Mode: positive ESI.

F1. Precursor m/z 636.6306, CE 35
83.0496:85[C5H7O+] 87.0441:243[C4H7O2+] 89.0597:625 133.0861:523 168.1070:86 177.1127:164 241.2580:80 250.2531:172[C17H32N+] 252.2689:84[C17H34N+] 264.2691:999[C18H34N+] 266.0288:75 278.2846:984[C19H36N+] 282.2801:112[C18H36NO+] 370.7211:84 420.3577:105 469.5658:75 618.6189:324[C41H80NO2+ (loss of H2O)]
Call: C41H82NO3+; most likely C41H81NO3 as [M+H]+. No structure assigned. Class: Sphingolipids. Estimated probability 0.94. tR 609 s.

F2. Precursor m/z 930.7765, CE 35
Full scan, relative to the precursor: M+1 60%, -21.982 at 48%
95.0855:191 97.1012:51 105.0700:51 107.0856:94 109.1012:113 119.0856:54 121.1012:91 133.1013:40 135.1169:87 149.1326:64 261.2220:58 265.2526:59[C18H33O+] 275.2013:59 277.2168:73 293.2116:999[C18H29O3+] 339.2905:68[C21H39O3+] 597.4892:67 599.5047:61 601.5204:216[C39H69O4+] 603.5361:424[C39H71O4+] 613.4834:151[C39H65O5+] 615.4990:100 631.4945:971[C39H67O6+] 879.7427:68 895.7385:43
Call: C57H100O8, [M+NH4]+: TG 54:5;O2 or an isomer (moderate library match). (triacylglycerol). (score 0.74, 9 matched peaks). tR 611 s.

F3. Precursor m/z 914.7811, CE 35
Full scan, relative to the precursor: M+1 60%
93.0697:129[C7H9+] 95.0853:174[C7H11+] 105.0697:59[C8H9+] 107.0853:103[C8H11+] 109.1010:106[C8H13+] 119.0855:48[C9H11+] 121.1011:112[C9H13+] 131.0854:45[C10H11+] 133.1011:49 135.1167:119[C10H15+] 145.1011:75[C11H13+] 147.1167:62[C11H15+] 149.1325:115[C11H17+] 159.1167:52[C12H15+] 161.1324:84[C12H17+] 163.1482:70[C12H19+] 175.1485:45[C13H19+] 179.1432:57[C12H19O+] 243.2108:129[C18H27+] 261.2213:248[C18H29O+] 263.2371:47[C18H31O+] 277.2164:210[C18H29O2+] 317.2478:67[C21H33O2+] 337.2744:89[C21H37O3+] 339.2902:92[C21H39O3+] 351.2535:55[C21H35O4+] 575.5040:156[C37H67O4+] 587.4677:335[C37H63O5+] 589.4839:109[C37H65O5+] 597.4888:617[C39H65O4+] 599.5044:450[C39H67O4+] 601.5199:474[C39H69O4+] 613.4835:86[C39H65O5+] 615.4985:384[C39H67O5+] 861.7341:140[C57H97O5+ (loss of 2 H2O + NH3)] 879.7446:999[C57H99O6+ (loss of H2O + NH3)]
Call: C57H104NO7+; most likely C57H100O7 as [M+NH4]+. No structure assigned. Class: Glycerolipids. Estimated probability 0.96. tR 611 s.

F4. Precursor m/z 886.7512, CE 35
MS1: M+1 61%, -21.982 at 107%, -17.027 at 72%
93.0700:94[C7H9+] 95.0856:115[C7H11+] 105.0701:43[C8H9+] 107.0857:83[C8H11+] 109.1013:64[C8H13+] 119.0856:49[C9H11+] 121.1014:98[C9H13+] 135.1171:153[C10H15+] 149.1327:54[C11H17+] 151.1121:53[C10H15O+] 161.1328:75[C12H17+] 179.1435:410[C12H19O+] 277.2170:575[C18H29O2+] 295.2274:55[C18H31O3+] 311.2587:46[C19H35O3+] 351.2546:87[C21H35O4+] 549.4886:46[C35H65O4+] 573.4894:49[C37H65O4+] 575.5047:999[C37H67O4+] 587.4681:915[C37H63O5+] 589.4841:380[C37H65O5+] 601.5198:47[C39H69O4+] 613.4840:348[C39H65O5+] 615.4996:785[C39H67O5+] 770.6005:95 798.6308:71 868.7122:53
Call: Best ion formula, uncertain: C55H100NO7+. tR 613 s.

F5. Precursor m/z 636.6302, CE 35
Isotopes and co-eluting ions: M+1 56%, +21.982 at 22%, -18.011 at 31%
82.0651:45[C5H8N+] 89.0597:45 250.2534:250[C17H32N+] 252.2691:71[C17H34N+] 264.2692:999[C18H34N+] 282.2797:134[C18H36NO+] 600.6094:52[C41H78NO+ (loss of 2 H2O)] 618.6203:267[C41H80NO2+ (loss of H2O)]
Call: Level 3: Cer 18:1;O2/23:0 | C41H81NO3 | [M+H]+. tR 615 s.

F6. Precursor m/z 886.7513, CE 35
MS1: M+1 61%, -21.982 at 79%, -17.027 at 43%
93.0698:101[C7H9+] 95.0855:151[C7H11+] 97.1010:48[C7H13+] 105.0698:43[C8H9+] 107.0855:73[C8H11+] 109.1012:72[C8H13+] 119.0855:41[C9H11+] 121.1012:143[C9H13+] 133.1011:80 135.1169:121[C10H15+] 147.1169:50[C11H15+] 149.1328:44[C11H17+] 151.1118:98[C10H15O+] 161.1325:79[C12H17+] 179.1432:365[C12H19O+] 277.2166:757[C18H29O2+] 351.2539:41[C21H35O4+] 573.4890:50[C37H65O4+] 575.5042:999[C37H67O4+] 587.4679:771[C37H63O5+] 589.4835:303[C37H65O5+] 613.4839:272[C39H65O5+] 615.4991:658[C39H67O5+] 756.5839:71 770.5995:161 798.6309:115 868.7070:104
Call: Best ion formula, uncertain: C55H100NO7+. tR 617 s.

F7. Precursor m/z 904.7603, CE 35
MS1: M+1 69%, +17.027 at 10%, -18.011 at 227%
93.0700:99[C7H9+] 95.0856:233[C7H11+] 97.1013:98[C7H13+] 107.0856:126[C8H11+] 109.1013:165[C8H13+] 111.1168:85[C8H15+] 119.0857:79[C9H11+] 121.1014:135[C9H13+] 125.0962:190[C8H13O+] 133.0860:103 133.1013:143 135.1169:127[C10H15+] 149.0958:74[C10H13O+] 149.1324:75[C11H17+] 151.1121:125[C10H15O+] 159.1174:85[C12H15+] 177.1277:90[C12H17O+] 247.2065:85[C17H27O+] 259.2068:92[C18H27O+] 275.2010:564[C18H27O2+] 293.2116:376[C18H29O3+] 313.2744:120[C19H37O3+] 339.2906:110[C21H39O3+] 349.2377:169[C21H33O4+] 499.3850:77 517.3903:102[C32H53O5+] 533.4212:75[C33H57O5+] 575.5037:234[C37H67O4+] 577.5201:999[C37H69O4+] 587.4692:305[C37H63O5+] 601.5176:81[C39H69O4+] 605.4789:419[C37H65O6+] 613.4839:318 631.4951:730[C39H67O6+] 773.6295:125[C48H85O7+ (loss of C7H17NO)] 869.7277:232
Call: Best ion formula, uncertain: C55H102NO8+. tR 619 s.

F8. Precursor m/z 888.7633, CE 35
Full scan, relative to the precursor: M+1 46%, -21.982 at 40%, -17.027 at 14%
93.0698:111[C7H9+] 95.0854:218[C7H11+] 105.0698:61[C8H9+] 107.0854:116[C8H11+] 109.1011:100[C8H13+] 119.0854:71[C9H11+] 121.1011:109[C9H13+] 133.1011:88 135.1168:108[C10H15+] 161.1325:83[C12H17+] 241.1957:61[C18H25+] 259.2057:153[C18H27O+] 261.2211:68[C18H29O+] 277.2165:704[C18H29O2+] 278.2199:261 339.2896:67[C21H39O3+] 549.4888:314[C35H65O4+] 561.4520:120[C35H61O5+] 571.4725:109[C37H63O4+] 573.4885:102[C37H65O4+] 575.5037:586[C37H67O4+] 576.5081:190 577.5156:428 587.4678:550[C37H63O5+] 588.4708:251 589.4816:999[C37H65O5+] 590.4880:115 591.4965:160[C37H67O5+] 597.4885:228 601.5197:91[C39H69O4+] 614.4882:65 615.4963:397[C39H67O5+] 616.5028:176 617.5114:487 835.7194:65[C55H95O5+ (loss of 2 H2O + NH3)] 853.7268:235[C55H97O6+ (loss of H2O + NH3)]
Call: Best ion formula, uncertain: C55H102NO7+. Another ion of the same compound would help confirm this. Estimated probability 0.57. tR 622 s.

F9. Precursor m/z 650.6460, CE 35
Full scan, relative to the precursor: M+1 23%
82.0652:68[C5H8N+] 264.2691:999[C18H34N+] 278.2848:232[C19H36N+] 282.2797:68[C18H36NO+] 632.6354:224[C42H82NO2+ (loss of H2O)]
Call: Lipid: Cer 18:1;O2/24:0 (C42H83NO3, [M+H]+). tR 622 s.

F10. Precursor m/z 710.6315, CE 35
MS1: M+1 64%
81.0701:66[C6H9+] 83.0857:54[C6H11+] 85.1014:42[C6H13+] 95.0857:123[C7H11+] 109.1015:75[C8H13+] 183.1748:52[C12H23O+] 411.3484:42[C25H47O4+] 439.3797:372[C27H51O4+] 465.3951:97[C29H53O4+] 467.4109:63[C29H55O4+] 493.4267:999[C31H57O4+] 521.4578:67[C33H61O4+ (loss of C10H23NO2)]
Call: Lipid: TG 40:1 (C43H80O6, [M+NH4]+). tR 625 s.

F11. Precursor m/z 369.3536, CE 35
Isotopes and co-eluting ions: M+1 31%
67.0542:147[C5H7+] 69.0698:172[C5H9+] 71.0855:88[C5H11+] 79.0541:63[C6H7+] 81.0698:410[C6H9+] 83.0855:160[C6H11+] 91.0541:81[C7H7+] 93.0698:187[C7H9+] 95.0855:473[C7H11+] 97.1010:93[C7H13+] 105.0698:192[C8H9+] 107.0855:179[C8H11+] 109.1012:461[C8H13+] 119.0856:227[C9H11+] 121.1012:210[C9H13+] 123.1168:131[C9H15+] 133.1012:260 135.1169:385[C10H15+] 145.1012:74[C11H13+] 147.1169:619[C11H15+] 149.1326:197[C11H17+] 159.1169:56[C12H15+] 161.1326:444[C12H17+] 163.1486:75[C12H19+] 175.1483:224[C13H19+ (loss of C14H26)] 189.1639:83[C14H21+ (loss of C13H24)] 193.1954:66[C14H25+ (loss of C13H20)] 201.1640:81[C15H21+ (loss of C12H24)] 203.1796:91[C15H23+ (loss of C12H22)] 215.1796:132[C16H23+ (loss of C11H22)] 229.1949:57[C17H25+ (loss of C10H20)] 233.2267:60[C17H29+ (loss of C10H16)] 243.2110:107[C18H27+ (loss of C9H18)] 257.2266:76[C19H29+ (loss of C8H16)] 259.2424:87[C19H31+ (loss of C8H14)] 369.3531:999[precursor]
Call: The ion is C27H45+. Class: Steroids and steroid derivatives. Estimated probability 1.00. tR 625 s.

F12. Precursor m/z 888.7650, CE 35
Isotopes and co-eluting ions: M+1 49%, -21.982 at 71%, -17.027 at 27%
93.0699:54[C7H9+] 95.0855:135[C7H11+] 97.1012:43[C7H13+] 107.0855:45[C8H11+] 109.1012:104[C8H13+] 121.1013:81[C9H13+] 123.1169:41[C9H15+] 135.1169:91[C10H15+] 169.1225:69[C10H17O2+] 277.2169:143[C18H29O2+] 278.2203:56 279.2322:173[C18H31O2+] 339.2904:46[C21H39O3+] 575.5043:606[C37H67O4+] 576.5085:55 577.5182:169[C37H69O4+] 589.4836:999[C37H65O5+] 590.4883:52 591.4950:98 597.4902:47 603.5352:76[C39H71O4+] 614.4882:75 615.4967:222[C39H67O5+] 617.5149:526[C39H69O5+] 853.7279:63[C55H97O6+ (loss of H2O + NH3)]
Call: The ion is C55H102NO7+. Class: Glycerolipids. Estimated probability 0.95. tR 625 s.

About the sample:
Sample origin: Homo sapiens
Acquired on: Obitrap ID-X Tribrid
Sample metadata: time: 2-10 days (fresh, pre-placement); method: reversed-phase C18, positive ESI, lipidomics; clinical group: deceased body donor; decomposition stage: Fresh; material: tibial bone
Title: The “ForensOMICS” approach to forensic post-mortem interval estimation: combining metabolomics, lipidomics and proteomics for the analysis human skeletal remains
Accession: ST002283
